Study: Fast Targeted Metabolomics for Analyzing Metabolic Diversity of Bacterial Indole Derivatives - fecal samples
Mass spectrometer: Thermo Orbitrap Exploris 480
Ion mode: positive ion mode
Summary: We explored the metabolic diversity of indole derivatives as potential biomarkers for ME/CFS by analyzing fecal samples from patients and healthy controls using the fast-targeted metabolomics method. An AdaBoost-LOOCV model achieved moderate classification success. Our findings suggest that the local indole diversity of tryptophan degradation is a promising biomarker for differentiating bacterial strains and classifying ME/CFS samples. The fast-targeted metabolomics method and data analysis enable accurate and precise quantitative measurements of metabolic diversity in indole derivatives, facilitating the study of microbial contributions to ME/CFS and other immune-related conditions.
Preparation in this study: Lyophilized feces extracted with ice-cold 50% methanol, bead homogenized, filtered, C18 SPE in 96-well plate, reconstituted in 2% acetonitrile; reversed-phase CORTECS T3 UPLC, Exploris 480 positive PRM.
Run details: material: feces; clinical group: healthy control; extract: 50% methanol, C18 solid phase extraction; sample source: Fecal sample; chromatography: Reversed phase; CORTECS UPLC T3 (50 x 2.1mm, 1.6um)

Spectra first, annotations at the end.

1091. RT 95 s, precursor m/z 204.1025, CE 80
55.0181=16 C3H3O+ loss of C9H11NO,
55.0543=18 C4H7+ loss of C8H7NO2,
67.0545=13 C5H7+ loss of C7H7NO2,
68.0498=24 C4H6N+ loss of C8H8O2,
70.0653=19 C4H8N+ loss of C8H6O2,
79.0544=13 C6H7+ loss of C6H7NO2,
80.0498=12 C5H6N+ loss of C7H8O2,
81.0702=12 C6H9+ loss of C6H5NO2,
82.0653=16 C5H8N+ loss of C7H6O2,
84.0446=100 C4H6NO+ loss of C8H8O,
84.0809=25 C5H10N+ loss of C7H4O2,
91.0544=23 C7H7+ loss of C5H7NO2,
94.0656=17 C6H8N+ loss of C6H6O2,
96.0447=24 C5H6NO+ loss of C7H8O,
98.0603=15 C5H8NO+ loss of C7H6O,
105.0703=16 C8H9+ loss of C4H5NO2,
117.0579=14 C8H7N+•,
126.0552=12 C6H8NO2+ loss of C6H6,
130.0656=32 C9H8N+ loss of C3H6O2,
143.0736=15 C10H9N+•,
144.0811=62 C10H10N+ loss of C2H4O2,
158.0970=13 C11H12N+ loss of CH2O2
1095. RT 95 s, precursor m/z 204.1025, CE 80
53.0388=13 C4H5+ loss of C8H9NO2,
55.0544=10 C4H7+ loss of C8H7NO2,
56.0497=22 C3H6N+ loss of C9H8O2,
68.0499=20 C4H6N+ loss of C8H8O2,
69.0337=12 C4H5O+ loss of C8H9NO,
70.0654=22 C4H8N+ loss of C8H6O2,
79.0546=12 C6H7+ loss of C6H7NO2,
80.0500=11 C5H6N+ loss of C7H8O2,
81.0338=14 C5H5O+ loss of C7H9NO,
82.0655=11 C5H8N+ loss of C7H6O2,
84.0446=100 C4H6NO+ loss of C8H8O,
84.0810=8 C5H10N+ loss of C7H4O2,
89.9355=8,
91.0545=28 C7H7+ loss of C5H7NO2,
96.0449=25 C5H6NO+ loss of C7H8O,
105.0703=18 C8H9+ loss of C4H5NO2,
106.0656=9 C7H8N+ loss of C5H6O2,
106.0734=14,
130.0656=24 C9H8N+ loss of C3H6O2,
143.0736=10,
144.0816=11 C10H10N+ loss of C2H4O2,
146.0968=13 C10H12N+ loss of C2H2O2
1098. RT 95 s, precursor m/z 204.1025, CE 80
53.0387=11 C4H5+ loss of C8H9NO2,
55.0544=23 C4H7+ loss of C8H7NO2,
56.0497=27 C3H6N+ loss of C9H8O2,
57.9424=12,
61.0288=13 C2H5O2+ loss of C10H9N,
67.0546=18 C5H7+ loss of C7H7NO2,
68.0498=32 C4H6N+ loss of C8H8O2,
69.0338=14 C4H5O+ loss of C8H9NO,
70.0654=23 C4H8N+ loss of C8H6O2,
79.0546=18 C6H7+ loss of C6H7NO2,
81.0336=11 C5H5O+ loss of C7H9NO,
81.0702=13 C6H9+ loss of C6H5NO2,
82.0654=13 C5H8N+ loss of C7H6O2,
84.0446=100 C4H6NO+ loss of C8H8O,
91.0546=26 C7H7+ loss of C5H7NO2,
94.0657=14 C6H8N+ loss of C6H6O2,
96.0447=30 C5H6NO+ loss of C7H8O,
105.0702=23 C8H9+ loss of C4H5NO2,
130.0656=13 C9H8N+ loss of C3H6O2,
144.0813=15 C10H10N+ loss of C2H4O2,
146.0968=12 C10H12N+ loss of C2H2O2,
160.0765=13 C10H10NO+ loss of C2H4O
1100. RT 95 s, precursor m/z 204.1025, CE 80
55.0545=36 C4H7+ loss of C8H7NO2,
56.0498=27 C3H6N+ loss of C9H8O2,
57.0338=17 C3H5O+ loss of C9H9NO,
68.0498=39 C4H6N+ loss of C8H8O2,
69.0338=20 C4H5O+ loss of C8H9NO,
70.0654=35 C4H8N+ loss of C8H6O2,
79.0545=14 C6H7+ loss of C6H7NO2,
80.0498=28 C5H6N+ loss of C7H8O2,
82.0653=21 C5H8N+ loss of C7H6O2,
84.0448=100 C4H6NO+ loss of C8H8O,
84.0811=21 C5H10N+ loss of C7H4O2,
89.9700=13,
91.0546=15 C7H7+ loss of C5H7NO2,
96.0448=40 C5H6NO+ loss of C7H8O,
98.0602=17 C5H8NO+ loss of C7H6O,
105.0704=17 C8H9+ loss of C4H5NO2,
106.0735=19,
114.0554=18 C5H8NO2+ loss of C7H6,
117.0580=23 C8H7N+•,
130.0658=16 C9H8N+ loss of C3H6O2,
132.0810=18 C9H10N+ loss of C3H4O2,
154.1862=13
1102. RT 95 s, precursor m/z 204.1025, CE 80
46.0455=12,
55.0544=23 C4H7+ loss of C8H7NO2,
56.0496=44 C3H6N+ loss of C9H8O2,
57.0337=15 C3H5O+ loss of C9H9NO,
60.0446=19 C2H6NO+ loss of C10H8O,
62.0629=12,
67.0545=18 C5H7+ loss of C7H7NO2,
68.0497=19 C4H6N+ loss of C8H8O2,
70.0654=41 C4H8N+ loss of C8H6O2,
80.0497=18 C5H6N+ loss of C7H8O2,
82.0655=14 C5H8N+ loss of C7H6O2,
84.0447=100 C4H6NO+ loss of C8H8O,
91.0547=28 C7H7+ loss of C5H7NO2,
96.0447=32 C5H6NO+ loss of C7H8O,
98.0602=22 C5H8NO+ loss of C7H6O,
98.8991=14,
106.0654=17 C7H8N+ loss of C5H6O2,
115.0544=14 C9H7+ loss of C3H7NO2,
138.0558=16 C7H8NO2+ loss of C5H6,
154.0713=13,
159.0607=13
1104. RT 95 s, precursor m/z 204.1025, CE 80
55.0545=19 C4H7+ loss of C8H7NO2,
56.0497=27 C3H6N+ loss of C9H8O2,
57.0337=20 C3H5O+ loss of C9H9NO,
67.0545=19 C5H7+ loss of C7H7NO2,
68.0498=25 C4H6N+ loss of C8H8O2,
69.0339=15 C4H5O+ loss of C8H9NO,
70.0654=16 C4H8N+ loss of C8H6O2,
79.0545=18 C6H7+ loss of C6H7NO2,
80.0498=17 C5H6N+ loss of C7H8O2,
81.0704=14 C6H9+ loss of C6H5NO2,
84.0446=100 C4H6NO+ loss of C8H8O,
91.0545=19 C7H7+ loss of C5H7NO2,
96.0446=25 C5H6NO+ loss of C7H8O,
98.0604=15 C5H8NO+ loss of C7H6O,
103.0545=14 C8H7+ loss of C4H7NO2,
105.0701=32 C8H9+ loss of C4H5NO2,
115.0542=13 C9H7+ loss of C3H7NO2,
120.0813=15 C8H10N+ loss of C4H4O2,
132.0814=20 C9H10N+ loss of C3H4O2,
143.0737=17 C10H9N+•,
144.0813=18 C10H10N+ loss of C2H4O2,
163.0556=14
1106. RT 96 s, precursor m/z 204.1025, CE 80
53.0387=10 C4H5+ loss of C8H9NO2,
55.0544=18 C4H7+ loss of C8H7NO2,
56.0496=15 C3H6N+ loss of C9H8O2,
68.0496=11 C4H6N+ loss of C8H8O2,
69.0339=10 C4H5O+ loss of C8H9NO,
70.0654=11 C4H8N+ loss of C8H6O2,
79.0546=18 C6H7+ loss of C6H7NO2,
80.0498=12 C5H6N+ loss of C7H8O2,
84.0447=100 C4H6NO+ loss of C8H8O,
91.0545=32 C7H7+ loss of C5H7NO2,
92.0579=12,
93.0703=10 C7H9+ loss of C5H5NO2,
94.0654=13 C6H8N+ loss of C6H6O2,
96.0447=19 C5H6NO+ loss of C7H8O,
98.0605=10 C5H8NO+ loss of C7H6O,
105.0704=16 C8H9+ loss of C4H5NO2,
130.0658=11 C9H8N+ loss of C3H6O2,
132.0814=12 C9H10N+ loss of C3H4O2,
144.0810=25 C10H10N+ loss of C2H4O2,
154.2026=9,
160.1129=20 C11H14N+ loss of CO2,
163.0554=12
1108. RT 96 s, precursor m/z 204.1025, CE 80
53.0388=23 C4H5+ loss of C8H9NO2,
55.0180=17 C3H3O+ loss of C9H11NO,
55.0545=16 C4H7+ loss of C8H7NO2,
56.0497=20 C3H6N+ loss of C9H8O2,
57.0337=20 C3H5O+ loss of C9H9NO,
60.0445=20 C2H6NO+ loss of C10H8O,
67.0545=17 C5H7+ loss of C7H7NO2,
68.0497=35 C4H6N+ loss of C8H8O2,
70.0654=24 C4H8N+ loss of C8H6O2,
79.0547=19 C6H7+ loss of C6H7NO2,
84.0447=100 C4H6NO+ loss of C8H8O,
84.0811=22 C5H10N+ loss of C7H4O2,
91.0546=32 C7H7+ loss of C5H7NO2,
96.0448=28 C5H6NO+ loss of C7H8O,
98.0605=14 C5H8NO+ loss of C7H6O,
105.0702=42 C8H9+ loss of C4H5NO2,
106.0737=19,
114.0551=16 C5H8NO2+ loss of C7H6,
115.0547=16 C9H7+ loss of C3H7NO2,
130.0656=17 C9H8N+ loss of C3H6O2,
132.0812=19 C9H10N+ loss of C3H4O2,
146.0971=16 C10H12N+ loss of C2H2O2
1110. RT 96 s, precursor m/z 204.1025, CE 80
55.0544=20 C4H7+ loss of C8H7NO2,
56.0497=23 C3H6N+ loss of C9H8O2,
57.0337=15 C3H5O+ loss of C9H9NO,
67.0545=20 C5H7+ loss of C7H7NO2,
68.0498=30 C4H6N+ loss of C8H8O2,
69.0337=21 C4H5O+ loss of C8H9NO,
70.0653=26 C4H8N+ loss of C8H6O2,
80.0496=17 C5H6N+ loss of C7H8O2,
81.0340=14 C5H5O+ loss of C7H9NO,
81.0702=21 C6H9+ loss of C6H5NO2,
82.0653=17 C5H8N+ loss of C7H6O2,
84.0447=100 C4H6NO+ loss of C8H8O,
91.0545=36 C7H7+ loss of C5H7NO2,
96.0448=23 C5H6NO+ loss of C7H8O,
98.0604=16 C5H8NO+ loss of C7H6O,
105.0702=33 C8H9+ loss of C4H5NO2,
106.0737=23,
114.0554=19 C5H8NO2+ loss of C7H6,
120.0817=16 C8H10N+ loss of C4H4O2,
132.0811=25 C9H10N+ loss of C3H4O2,
143.0737=21 C10H9N+•,
144.0815=16 C10H10N+ loss of C2H4O2
1112. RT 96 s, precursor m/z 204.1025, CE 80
53.0388=20 C4H5+ loss of C8H9NO2,
55.0544=21 C4H7+ loss of C8H7NO2,
56.0497=18 C3H6N+ loss of C9H8O2,
67.0545=15 C5H7+ loss of C7H7NO2,
68.0497=20 C4H6N+ loss of C8H8O2,
69.0338=20 C4H5O+ loss of C8H9NO,
70.0654=29 C4H8N+ loss of C8H6O2,
79.0546=15 C6H7+ loss of C6H7NO2,
82.0655=13 C5H8N+ loss of C7H6O2,
84.0446=100 C4H6NO+ loss of C8H8O,
84.0811=18 C5H10N+ loss of C7H4O2,
91.0545=33 C7H7+ loss of C5H7NO2,
92.0579=17,
94.0655=13 C6H8N+ loss of C6H6O2,
95.0496=14 C6H7O+ loss of C6H7NO,
96.0447=32 C5H6NO+ loss of C7H8O,
105.0702=31 C8H9+ loss of C4H5NO2,
106.0737=14,
118.0656=15 C8H8N+ loss of C4H6O2,
130.0656=13 C9H8N+ loss of C3H6O2,
144.0811=23 C10H10N+ loss of C2H4O2,
160.1131=15 C11H14N+ loss of CO2
1114. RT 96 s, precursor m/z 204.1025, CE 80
55.0544=25 C4H7+ loss of C8H7NO2,
56.0497=18 C3H6N+ loss of C9H8O2,
67.0545=16 C5H7+ loss of C7H7NO2,
68.0497=26 C4H6N+ loss of C8H8O2,
69.0338=16 C4H5O+ loss of C8H9NO,
70.0655=22 C4H8N+ loss of C8H6O2,
72.0445=13 C3H6NO+ loss of C9H8O,
79.0545=14 C6H7+ loss of C6H7NO2,
80.0498=21 C5H6N+ loss of C7H8O2,
84.0447=100 C4H6NO+ loss of C8H8O,
91.0547=28 C7H7+ loss of C5H7NO2,
92.0580=14,
96.0448=27 C5H6NO+ loss of C7H8O,
97.0288=15 C5H5O2+ loss of C7H9N,
98.0607=13 C5H8NO+ loss of C7H6O,
100.0763=13 C5H10NO+ loss of C7H4O,
103.0546=12 C8H7+ loss of C4H7NO2,
105.0703=19 C8H9+ loss of C4H5NO2,
106.0736=18,
120.0890=15,
138.0553=12 C7H8NO2+ loss of C5H6,
144.0816=20 C10H10N+ loss of C2H4O2
1117. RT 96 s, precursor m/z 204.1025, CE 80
55.0543=17 C4H7+ loss of C8H7NO2,
56.0497=31 C3H6N+ loss of C9H8O2,
57.0336=15 C3H5O+ loss of C9H9NO,
67.0546=25 C5H7+ loss of C7H7NO2,
68.0497=29 C4H6N+ loss of C8H8O2,
69.0702=15 C5H9+ loss of C7H5NO2,
70.0655=25 C4H8N+ loss of C8H6O2,
80.0497=13 C5H6N+ loss of C7H8O2,
81.0701=15 C6H9+ loss of C6H5NO2,
82.0653=15 C5H8N+ loss of C7H6O2,
84.0446=100 C4H6NO+ loss of C8H8O,
91.0546=29 C7H7+ loss of C5H7NO2,
94.0738=14,
96.0447=36 C5H6NO+ loss of C7H8O,
105.0701=17 C8H9+ loss of C4H5NO2,
106.0734=18,
118.0659=16 C8H8N+ loss of C4H6O2,
120.0814=18 C8H10N+ loss of C4H4O2,
121.0888=19 C8H11N+•,
138.0555=14 C7H8NO2+ loss of C5H6,
144.0817=24 C10H10N+ loss of C2H4O2,
146.0973=14 C10H12N+ loss of C2H2O2

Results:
1091 (204.1025): Composition C12H14NO2+; not identified further.
1095 (204.1025): Composition C12H14NO2+; not identified further. Estimated probability 0.92.
1098 (204.1025): Composition C12H14NO2+; not identified further. Estimated probability 0.92.
1100 (204.1025): Composition C12H14NO2+; not identified further.
1102 (204.1025): Composition C12H14NO2+; not identified further. Estimated probability 0.99.
Ranked candidates for C12H13NO2 [M+H]+: O=C1CCC2COC(c3ccccc3)N12, p=0.24; other, p=0.76
1104 (204.1025): Composition C12H14NO2+; not identified further. Estimated probability 0.92.
1106 (204.1025): Composition C12H14NO2+; not identified further.
1108 (204.1025): Composition C12H14NO2+; not identified further.
1110 (204.1025): Composition C12H14NO2+; not identified further. Estimated probability 0.99.
1112 (204.1025): Composition C12H14NO2+; not identified further.
1114 (204.1025): Composition C12H14NO2+; not identified further. Estimated probability 0.97.
1117 (204.1025): Composition C12H14NO2+; not identified further.
